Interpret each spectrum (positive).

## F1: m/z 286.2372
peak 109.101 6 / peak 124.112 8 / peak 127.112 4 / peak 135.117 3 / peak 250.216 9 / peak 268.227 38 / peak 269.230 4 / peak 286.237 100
Likely formula C16H31NO3 ([M+H]+, ion C16H32NO3+). Confidence 0.77. Retention 182 s.
Peaks:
  m/z 109.101 C8H13+ (C8H19NO3 lost)
  m/z 124.112 C8H14N+ (C8H18O3 lost)
  m/z 127.112 C8H15O+ (C8H17NO2 lost)
  m/z 135.117 C10H15+ (C6H17NO3 lost)
  m/z 250.216 C16H28NO+ (2 H2O lost)
  m/z 268.227 C16H30NO2+ (H2O lost)
  m/z 286.237 C16H32NO3+ precursor

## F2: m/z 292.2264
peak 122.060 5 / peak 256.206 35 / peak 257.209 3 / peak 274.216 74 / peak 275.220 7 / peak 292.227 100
Ion formula C18H30NO2+; adduct and structure open. Confidence 1.00. Retention 182 s.
Peaks:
  m/z 122.060 C7H8NO+ (C11H22O lost)
  m/z 256.206 C18H26N+ (2 H2O lost)
  m/z 274.216 C18H28NO+ (H2O lost)
  m/z 292.227 C18H30NO2+ precursor

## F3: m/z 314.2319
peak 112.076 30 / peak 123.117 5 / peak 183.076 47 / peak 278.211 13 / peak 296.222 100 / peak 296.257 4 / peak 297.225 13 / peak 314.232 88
Ion formula C17H32NO4+; adduct and structure open. Confidence 0.99. Retention 183 s.
Peaks:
  m/z 112.076 C6H10NO+
  m/z 123.117 C9H15+ (C8H17NO4 lost)
  m/z 278.211 C17H28NO2+ (2 H2O lost)
  m/z 296.222 C17H30NO3+ (H2O lost)
  m/z 314.232 C17H32NO4+ precursor

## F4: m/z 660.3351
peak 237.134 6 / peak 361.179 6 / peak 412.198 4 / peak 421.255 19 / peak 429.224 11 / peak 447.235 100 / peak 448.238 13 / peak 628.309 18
Unassigned. Retention 184 s.

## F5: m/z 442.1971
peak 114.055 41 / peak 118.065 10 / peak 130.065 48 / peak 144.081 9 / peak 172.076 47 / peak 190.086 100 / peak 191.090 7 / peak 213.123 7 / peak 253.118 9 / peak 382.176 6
Likely formula C23H27N3O6 ([M+H]+, ion C23H28N3O6+). Confidence 0.78. Retention 187 s.
Peaks:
  m/z 114.055 C5H8NO2+
  m/z 118.065 C8H8N+
  m/z 130.065 C9H8N+
  m/z 144.081 C10H10N+
  m/z 172.076 C11H10NO+
  m/z 190.086 C11H12NO2+
  m/z 213.123 C10H17N2O3+
  m/z 253.118 C12H17N2O4+ (C11H11NO2 lost)
  m/z 382.176 C21H24N3O4+ (C2H4O2 lost)

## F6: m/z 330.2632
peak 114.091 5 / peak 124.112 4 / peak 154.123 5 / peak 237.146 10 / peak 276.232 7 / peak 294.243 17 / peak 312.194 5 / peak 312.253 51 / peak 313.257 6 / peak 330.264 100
Likely formula C18H35NO4 ([M+H]+, ion C18H36NO4+). Confidence 0.92. Retention 187 s.
Peaks:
  m/z 114.091 C6H12NO+
  m/z 124.112 C8H14N+
  m/z 154.123 C9H16NO+ (C9H20O3 lost)
  m/z 276.232 C18H30NO+ (3 H2O lost)
  m/z 294.243 C18H32NO2+ (2 H2O lost)
  m/z 312.253 C18H34NO3+ (H2O lost)
  m/z 330.264 C18H36NO4+ precursor

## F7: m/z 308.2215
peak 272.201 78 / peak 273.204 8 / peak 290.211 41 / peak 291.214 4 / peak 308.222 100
Ion formula C18H30NO3+; adduct and structure open. Confidence 1.00. Retention 188 s.
Peaks:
  m/z 272.201 C18H26NO+ (2 H2O lost)
  m/z 290.211 C18H28NO2+ (H2O lost)
  m/z 308.222 C18H30NO3+ precursor

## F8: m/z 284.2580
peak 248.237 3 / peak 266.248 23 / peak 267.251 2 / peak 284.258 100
Likely formula C17H33NO2 ([M+H]+, ion C17H34NO2+). Confidence 0.91. Retention 190 s.
Peaks:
  m/z 248.237 C17H30N+ (2 H2O lost)
  m/z 266.248 C17H32NO+ (H2O lost)
  m/z 284.258 C17H34NO2+ precursor

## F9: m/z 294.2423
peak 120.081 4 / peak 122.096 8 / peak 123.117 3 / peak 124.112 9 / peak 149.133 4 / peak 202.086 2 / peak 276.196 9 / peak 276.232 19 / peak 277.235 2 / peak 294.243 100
Ion formula C18H32NO2+; adduct and structure open. Confidence 0.98. Retention 191 s.
Peaks:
  m/z 120.081 C8H10N+ (C10H22O2 lost)
  m/z 122.096 C8H12N+ (C10H20O2 lost)
  m/z 123.117 C9H15+ (C9H17NO2 lost)
  m/z 124.112 C8H14N+ (C10H18O2 lost)
  m/z 149.133 C11H17+ (C7H15NO2 lost)
  m/z 276.232 C18H30NO+ (H2O lost)
  m/z 294.243 C18H32NO2+ precursor

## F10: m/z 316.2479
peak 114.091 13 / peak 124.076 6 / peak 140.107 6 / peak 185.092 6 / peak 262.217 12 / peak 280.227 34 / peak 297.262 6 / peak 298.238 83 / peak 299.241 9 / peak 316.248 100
Ion formula C17H34NO4+; adduct and structure open. Confidence 0.99. Retention 191 s.
Peaks:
  m/z 114.091 C6H12NO+
  m/z 124.076 C7H10NO+ (C10H24O3 lost)
  m/z 140.107 C8H14NO+ (C9H20O3 lost)
  m/z 262.217 C17H28NO+ (3 H2O lost)
  m/z 280.227 C17H30NO2+ (2 H2O lost)
  m/z 298.238 C17H32NO3+ (H2O lost)
  m/z 316.248 C17H34NO4+ precursor

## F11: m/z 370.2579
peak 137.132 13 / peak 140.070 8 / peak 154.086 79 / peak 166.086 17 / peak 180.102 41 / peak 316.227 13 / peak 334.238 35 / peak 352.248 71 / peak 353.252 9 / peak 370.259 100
Likely formula C20H35NO5 ([M+H]+, ion C20H36NO5+). Confidence 0.85. Retention 191 s.
Peaks:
  m/z 137.132 C10H17+
  m/z 140.070 C7H10NO2+
  m/z 154.086 C8H12NO2+
  m/z 166.086 C9H12NO2+
  m/z 180.102 C10H14NO2+ (C10H22O3 lost)
  m/z 316.227 C20H30NO2+ (3 H2O lost)
  m/z 334.238 C20H32NO3+ (2 H2O lost)
  m/z 352.248 C20H34NO4+ (H2O lost)
  m/z 370.259 C20H36NO5+ precursor

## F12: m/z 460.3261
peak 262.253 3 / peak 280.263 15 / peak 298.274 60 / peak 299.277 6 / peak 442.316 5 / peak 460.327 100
Ion formula C24H46NO7+; adduct and structure open. Confidence 0.99. Retention 192 s.
Peaks:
  m/z 262.253 C18H32N+ (C6H14O7 lost)
  m/z 280.263 C18H34NO+ (C6H12O6 lost)
  m/z 298.274 C18H36NO2+ (C6H10O5 lost)
  m/z 442.316 C24H44NO6+ (H2O lost)
  m/z 460.327 C24H46NO7+ precursor

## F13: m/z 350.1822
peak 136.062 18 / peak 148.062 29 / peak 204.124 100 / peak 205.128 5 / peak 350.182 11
Likely formula C16H23N5O4 ([M+H]+, ion C16H24N5O4+). Confidence 0.99. Retention 193 s.
Peaks:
  m/z 136.062 C5H6N5+
  m/z 148.062 C6H6N5+
  m/z 204.124 C10H14N5+ (C6H10O4 lost)
  m/z 350.182 C16H24N5O4+ precursor

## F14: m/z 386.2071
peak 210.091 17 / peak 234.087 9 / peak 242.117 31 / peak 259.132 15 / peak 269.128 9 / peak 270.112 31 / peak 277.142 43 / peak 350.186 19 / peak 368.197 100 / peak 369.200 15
Likely formula C21H27N3O4 ([M+H]+, ion C21H28N3O4+). Confidence 0.86. Retention 193 s.
Peaks:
  m/z 210.091 C14H12NO+ (C7H16N2O3 lost)
  m/z 234.087 C11H12N3O3+ (C10H16O lost)
  m/z 242.117 C15H16NO2+ (C6H12N2O2 lost)
  m/z 269.128 C16H17N2O2+ (C5H11NO2 lost)
  m/z 270.112 C16H16NO3+ (C5H12N2O lost)
  m/z 350.186 C21H24N3O2+ (2 H2O lost)
  m/z 368.197 C21H26N3O3+ (H2O lost)

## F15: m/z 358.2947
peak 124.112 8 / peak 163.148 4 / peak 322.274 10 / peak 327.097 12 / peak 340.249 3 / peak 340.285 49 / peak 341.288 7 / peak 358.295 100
Ion formula C20H40NO4+; adduct and structure open. Confidence 1.00. Retention 195 s.
Peaks:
  m/z 124.112 C8H14N+
  m/z 163.148 C12H19+ (C8H21NO4 lost)
  m/z 322.274 C20H36NO2+ (2 H2O lost)
  m/z 340.285 C20H38NO3+ (H2O lost)
  m/z 358.295 C20H40NO4+ precursor

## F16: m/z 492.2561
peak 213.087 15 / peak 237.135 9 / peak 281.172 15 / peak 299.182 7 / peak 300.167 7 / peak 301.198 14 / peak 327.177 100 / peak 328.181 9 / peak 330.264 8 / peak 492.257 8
Unassigned. Retention 195 s.

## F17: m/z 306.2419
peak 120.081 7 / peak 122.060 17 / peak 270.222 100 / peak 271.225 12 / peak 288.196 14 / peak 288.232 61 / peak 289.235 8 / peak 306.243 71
Ion formula C19H32NO2+; adduct and structure open. Confidence 1.00. Retention 197 s.
Peaks:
  m/z 120.081 C8H10N+ (C11H22O2 lost)
  m/z 122.060 C7H8NO+ (C12H24O lost)
  m/z 270.222 C19H28N+ (2 H2O lost)
  m/z 288.232 C19H30NO+ (H2O lost)
  m/z 306.243 C19H32NO2+ precursor

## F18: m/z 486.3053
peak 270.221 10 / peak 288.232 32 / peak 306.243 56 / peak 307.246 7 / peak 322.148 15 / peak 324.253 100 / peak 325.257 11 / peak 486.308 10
Likely formula C25H43NO8 ([M+H]+, ion C25H44NO8+). Confidence 0.98. Retention 201 s.
Peaks:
  m/z 288.232 C19H30NO+ (C6H14O7 lost)
  m/z 306.243 C19H32NO2+ (C6H12O6 lost)
  m/z 322.148 C13H24NO8+ (C12H20 lost)
  m/z 324.253 C19H34NO3+ (C6H10O5 lost)
  m/z 486.308 C25H44NO8+ precursor

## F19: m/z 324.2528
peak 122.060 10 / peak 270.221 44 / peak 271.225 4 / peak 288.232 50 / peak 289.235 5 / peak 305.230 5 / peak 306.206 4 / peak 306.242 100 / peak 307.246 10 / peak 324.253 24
Ion formula C19H34NO3+; adduct and structure open. Confidence 1.00. Possibly an in-source product of F18. Retention 201 s.
Peaks:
  m/z 122.060 C7H8NO+
  m/z 270.221 C19H28N+ (3 H2O lost)
  m/z 288.232 C19H30NO+ (2 H2O lost)
  m/z 306.242 C19H32NO2+ (H2O lost)
  m/z 324.253 C19H34NO3+ precursor

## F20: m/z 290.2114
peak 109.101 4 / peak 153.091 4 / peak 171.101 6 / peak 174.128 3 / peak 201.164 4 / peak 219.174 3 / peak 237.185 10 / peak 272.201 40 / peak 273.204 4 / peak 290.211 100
Likely formula C18H27NO2 ([M+H]+, ion C18H28NO2+). Confidence 0.83. Retention 202 s.
Chance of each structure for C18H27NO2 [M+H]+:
  CCCCCCCCC=CCNc1ccc(C(=O)O)cc1 (in silico): 0.06
  CC12C=CC(=O)NC1CCC1C2CCC2(C)C(O)CCC12: 0.04
  other: 0.90
Peaks:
  m/z 109.101 C8H13+ (C10H15NO2 lost)
  m/z 153.091 C9H13O2+ (C9H15N lost)
  m/z 174.128 C12H16N+ (C6H12O2 lost)
  m/z 201.164 C15H21+ (C3H7NO2 lost)
  m/z 219.174 C15H23O+ (C3H5NO lost)
  m/z 237.185 C15H25O2+ (C3H3N lost)
  m/z 272.201 C18H26NO+ (H2O lost)
  m/z 290.211 C18H28NO2+ precursor

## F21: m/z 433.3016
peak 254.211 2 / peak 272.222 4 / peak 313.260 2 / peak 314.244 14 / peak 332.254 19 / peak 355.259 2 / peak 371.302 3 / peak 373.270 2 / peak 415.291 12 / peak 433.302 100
Likely formula C20H40N4O6 ([M+H]+, ion C20H41N4O6+). Class: Carboxylic acids and derivatives. Confidence 0.93. Retention 203 s.
Peaks:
  m/z 254.211 C15H28NO2+ (C5H13N3O4 lost)
  m/z 272.222 C15H30NO3+ (C5H11N3O3 lost)
  m/z 313.260 C16H33N4O2+ (C4H8O4 lost)
  m/z 314.244 C16H32N3O3+ (C4H9NO3 lost)
  m/z 332.254 C16H34N3O4+ (C4H7NO2 lost)
  m/z 355.259 C19H35N2O4+ (CH6N2O2 lost)
  m/z 371.302 C19H39N4O3+ (CH2O3 lost)
  m/z 373.270 C19H37N2O5+ (CH4N2O lost)
  m/z 415.291 C20H39N4O5+ (H2O lost)
  m/z 433.302 C20H41N4O6+ precursor

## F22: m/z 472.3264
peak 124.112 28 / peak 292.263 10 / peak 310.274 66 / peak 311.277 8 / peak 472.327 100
Best ion formula, uncertain: C25H46NO7+. Confidence 0.69. Retention 203 s.
Peaks:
  m/z 124.112 C8H14N+
  m/z 292.263 C19H34NO+ (C6H12O6 lost)
  m/z 310.274 C19H36NO2+ (C6H10O5 lost)
  m/z 472.327 C25H46NO7+ precursor

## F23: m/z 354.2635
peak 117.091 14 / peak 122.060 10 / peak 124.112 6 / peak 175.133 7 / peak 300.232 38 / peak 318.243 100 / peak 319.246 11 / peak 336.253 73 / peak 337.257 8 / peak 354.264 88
Likely formula C20H35NO4 ([M+H]+, ion C20H36NO4+). Confidence 0.88. Retention 203 s.
Peaks:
  m/z 117.091 C6H13O2+
  m/z 122.060 C7H8NO+
  m/z 124.112 C8H14N+
  m/z 175.133 C9H19O3+ (C11H17NO lost)
  m/z 300.232 C20H30NO+ (3 H2O lost)
  m/z 318.243 C20H32NO2+ (2 H2O lost)
  m/z 336.253 C20H34NO3+ (H2O lost)
  m/z 354.264 C20H36NO4+ precursor

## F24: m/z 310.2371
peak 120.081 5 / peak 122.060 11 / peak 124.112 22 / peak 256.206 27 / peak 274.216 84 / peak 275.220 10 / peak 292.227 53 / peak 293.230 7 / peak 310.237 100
Ion formula C18H32NO3+; adduct and structure open. Confidence 0.99. Retention 205 s.
Peaks:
  m/z 120.081 C8H10N+ (C10H22O3 lost)
  m/z 122.060 C7H8NO+ (C11H24O2 lost)
  m/z 124.112 C8H14N+ (C10H18O3 lost)
  m/z 256.206 C18H26N+ (3 H2O lost)
  m/z 274.216 C18H28NO+ (2 H2O lost)
  m/z 292.227 C18H30NO2+ (H2O lost)
  m/z 310.237 C18H32NO3+ precursor

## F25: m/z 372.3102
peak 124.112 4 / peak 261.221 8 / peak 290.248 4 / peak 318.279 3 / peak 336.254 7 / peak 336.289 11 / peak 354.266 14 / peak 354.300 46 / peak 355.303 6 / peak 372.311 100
Ion formula C21H42NO4+; adduct and structure open. Confidence 1.00. Retention 210 s.
Peaks:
  m/z 124.112 C8H14N+
  m/z 261.221 C18H29O+ (C3H13NO3 lost)
  m/z 290.248 C19H32NO+ (C2H10O3 lost)
  m/z 318.279 C21H36NO+ (3 H2O lost)
  m/z 336.289 C21H38NO2+ (2 H2O lost)
  m/z 354.300 C21H40NO3+ (H2O lost)
  m/z 372.311 C21H42NO4+ precursor

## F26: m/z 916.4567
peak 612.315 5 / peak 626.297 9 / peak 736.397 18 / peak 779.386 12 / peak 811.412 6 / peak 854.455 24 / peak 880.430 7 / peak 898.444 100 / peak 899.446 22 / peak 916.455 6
No confident match or formula. Retention 210 s.

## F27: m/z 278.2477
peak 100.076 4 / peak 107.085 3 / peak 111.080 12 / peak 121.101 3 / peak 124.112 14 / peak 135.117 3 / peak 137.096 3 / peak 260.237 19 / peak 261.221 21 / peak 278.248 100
Ion formula C18H32NO+; adduct and structure open. Confidence 0.97. Retention 211 s.
Peaks:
  m/z 100.076 C5H10NO+ (C13H22 lost)
  m/z 107.085 C8H11+ (C10H21NO lost)
  m/z 111.080 C7H11O+ (C11H21N lost)
  m/z 121.101 C9H13+ (C9H19NO lost)
  m/z 124.112 C8H14N+ (C10H18O lost)
  m/z 135.117 C10H15+ (C8H17NO lost)
  m/z 137.096 C9H13O+ (C9H19N lost)
  m/z 260.237 C18H30N+ (H2O lost)
  m/z 261.221 C18H29O+ (NH3 lost)
  m/z 278.248 C18H32NO+ precursor

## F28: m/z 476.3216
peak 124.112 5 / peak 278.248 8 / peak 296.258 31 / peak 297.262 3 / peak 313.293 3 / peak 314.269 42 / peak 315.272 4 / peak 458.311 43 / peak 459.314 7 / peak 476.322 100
Likely formula C24H45NO8 ([M+H]+, ion C24H46NO8+). Confidence 0.95. Retention 212 s.
Peaks:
  m/z 124.112 C8H14N+
  m/z 278.248 C18H32NO+ (C6H14O7 lost)
  m/z 296.258 C18H34NO2+ (C6H12O6 lost)
  m/z 314.269 C18H36NO3+ (C6H10O5 lost)
  m/z 458.311 C24H44NO7+ (H2O lost)
  m/z 476.322 C24H46NO8+ precursor

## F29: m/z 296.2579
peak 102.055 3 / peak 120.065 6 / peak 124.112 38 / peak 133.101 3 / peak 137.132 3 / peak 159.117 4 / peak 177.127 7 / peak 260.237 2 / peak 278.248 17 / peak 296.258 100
Ion formula C18H34NO2+; adduct and structure open. Confidence 1.00. May be an in-source fragment of F28. Retention 212 s.
Peaks:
  m/z 102.055 C4H8NO2+ (C14H26 lost)
  m/z 124.112 C8H14N+ (C10H20O2 lost)
  m/z 133.101 C10H13+ (C8H21NO2 lost)
  m/z 137.132 C10H17+ (C8H17NO2 lost)
  m/z 159.117 C12H15+ (C6H19NO2 lost)
  m/z 260.237 C18H30N+ (2 H2O lost)
  m/z 278.248 C18H32NO+ (H2O lost)
  m/z 296.258 C18H34NO2+ precursor

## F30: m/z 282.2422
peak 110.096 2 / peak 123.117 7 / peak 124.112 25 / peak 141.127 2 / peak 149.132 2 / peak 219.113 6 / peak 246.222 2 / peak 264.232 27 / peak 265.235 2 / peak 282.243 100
Ion formula C17H32NO2+; adduct and structure open. Confidence 0.99. Retention 213 s.
Peaks:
  m/z 110.096 C7H12N+ (C10H20O2 lost)
  m/z 123.117 C9H15+ (C8H17NO2 lost)
  m/z 124.112 C8H14N+ (C9H18O2 lost)
  m/z 141.127 C9H17O+ (C8H15NO lost)
  m/z 149.132 C11H17+ (C6H15NO2 lost)
  m/z 246.222 C17H28N+ (2 H2O lost)
  m/z 264.232 C17H30NO+ (H2O lost)
  m/z 282.243 C17H32NO2+ precursor

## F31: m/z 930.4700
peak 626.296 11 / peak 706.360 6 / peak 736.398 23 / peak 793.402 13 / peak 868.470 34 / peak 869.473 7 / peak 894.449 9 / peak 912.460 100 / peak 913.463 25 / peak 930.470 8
Unknown. Retention 214 s.

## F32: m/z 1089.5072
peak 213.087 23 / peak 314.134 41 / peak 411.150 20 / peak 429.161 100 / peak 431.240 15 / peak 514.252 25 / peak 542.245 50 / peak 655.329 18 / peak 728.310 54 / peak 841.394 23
No confident match or formula. Retention 216 s.

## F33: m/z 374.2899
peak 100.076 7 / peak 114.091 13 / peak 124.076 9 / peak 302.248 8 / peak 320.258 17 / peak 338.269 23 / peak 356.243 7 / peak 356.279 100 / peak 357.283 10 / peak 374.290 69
Likely formula C20H39NO5 ([M+H]+, ion C20H40NO5+). Confidence 0.95. Retention 216 s.
Peaks:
  m/z 100.076 C5H10NO+
  m/z 114.091 C6H12NO+
  m/z 124.076 C7H10NO+
  m/z 302.248 C20H32NO+ (H8O4 lost)
  m/z 320.258 C20H34NO2+ (3 H2O lost)
  m/z 338.269 C20H36NO3+ (2 H2O lost)
  m/z 356.279 C20H38NO4+ (H2O lost)
  m/z 374.290 C20H40NO5+ precursor

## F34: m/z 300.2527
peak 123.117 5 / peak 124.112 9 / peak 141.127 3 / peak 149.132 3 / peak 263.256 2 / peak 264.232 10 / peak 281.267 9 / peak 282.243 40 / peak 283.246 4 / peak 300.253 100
Likely formula C17H33NO3 ([M+H]+, ion C17H34NO3+). Confidence 0.84. Retention 217 s.
Peaks:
  m/z 123.117 C9H15+ (C8H19NO3 lost)
  m/z 124.112 C8H14N+ (C9H20O3 lost)
  m/z 141.127 C9H17O+ (C8H17NO2 lost)
  m/z 149.132 C11H17+ (C6H17NO3 lost)
  m/z 264.232 C17H30NO+ (2 H2O lost)
  m/z 282.243 C17H32NO2+ (H2O lost)
  m/z 300.253 C17H34NO3+ precursor

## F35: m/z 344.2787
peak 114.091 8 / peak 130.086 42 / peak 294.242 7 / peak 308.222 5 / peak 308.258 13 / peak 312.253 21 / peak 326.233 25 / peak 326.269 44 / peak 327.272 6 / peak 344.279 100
Ion formula C19H38NO4+; adduct and structure open. Confidence 0.97. Retention 218 s.
Peaks:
  m/z 114.091 C6H12NO+
  m/z 130.086 C6H12NO2+
  m/z 294.242 C18H32NO2+ (CH6O2 lost)
  m/z 308.258 C19H34NO2+ (2 H2O lost)
  m/z 312.253 C18H34NO3+ (CH4O lost)
  m/z 326.269 C19H36NO3+ (H2O lost)
  m/z 344.279 C19H38NO4+ precursor

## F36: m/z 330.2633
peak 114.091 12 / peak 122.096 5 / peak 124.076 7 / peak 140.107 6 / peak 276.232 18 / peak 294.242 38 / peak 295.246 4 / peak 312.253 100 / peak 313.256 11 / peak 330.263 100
Likely formula C18H35NO4 ([M+H]+, ion C18H36NO4+). Confidence 0.95. Retention 218 s.
Peaks:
  m/z 114.091 C6H12NO+
  m/z 122.096 C8H12N+
  m/z 124.076 C7H10NO+
  m/z 140.107 C8H14NO+ (C10H22O3 lost)
  m/z 276.232 C18H30NO+ (3 H2O lost)
  m/z 294.242 C18H32NO2+ (2 H2O lost)
  m/z 312.253 C18H34NO3+ (H2O lost)
  m/z 330.263 C18H36NO4+ precursor

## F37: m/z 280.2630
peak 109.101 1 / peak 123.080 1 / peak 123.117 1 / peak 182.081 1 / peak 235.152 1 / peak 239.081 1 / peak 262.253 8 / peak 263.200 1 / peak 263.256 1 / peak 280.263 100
Ion formula C18H34NO+; adduct and structure open. Confidence 0.98. Retention 219 s.
Peaks:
  m/z 109.101 C8H13+ (C10H21NO lost)
  m/z 123.080 C8H11O+ (C10H23N lost)
  m/z 123.117 C9H15+ (C9H19NO lost)
  m/z 262.253 C18H32N+ (H2O lost)
  m/z 280.263 C18H34NO+ precursor

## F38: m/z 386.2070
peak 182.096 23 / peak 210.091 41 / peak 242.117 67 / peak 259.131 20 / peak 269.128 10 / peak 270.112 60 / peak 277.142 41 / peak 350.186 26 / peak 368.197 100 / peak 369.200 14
Likely formula C21H27N3O4 ([M+H]+, ion C21H28N3O4+). Confidence 0.86. Retention 222 s.
Peaks:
  m/z 182.096 C13H12N+
  m/z 210.091 C14H12NO+ (C7H16N2O3 lost)
  m/z 242.117 C15H16NO2+ (C6H12N2O2 lost)
  m/z 259.131 C14H17N3O2+•
  m/z 269.128 C16H17N2O2+ (C5H11NO2 lost)
  m/z 270.112 C16H16NO3+ (C5H12N2O lost)
  m/z 277.142 C14H19N3O3+•
  m/z 350.186 C21H24N3O2+ (2 H2O lost)
  m/z 368.197 C21H26N3O3+ (H2O lost)

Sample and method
Sample origin: Streptomyces sp.
Instrument: Q Exactive
Preparation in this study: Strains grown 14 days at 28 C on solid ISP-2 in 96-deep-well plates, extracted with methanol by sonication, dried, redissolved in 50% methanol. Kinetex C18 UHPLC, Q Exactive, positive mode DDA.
Sample metadata: time: 14 days; medium: ISP-2 agar; material: culture extract; method: C18 reversed phase, positive mode DDA, Q Exactive; extract: methanol
Project: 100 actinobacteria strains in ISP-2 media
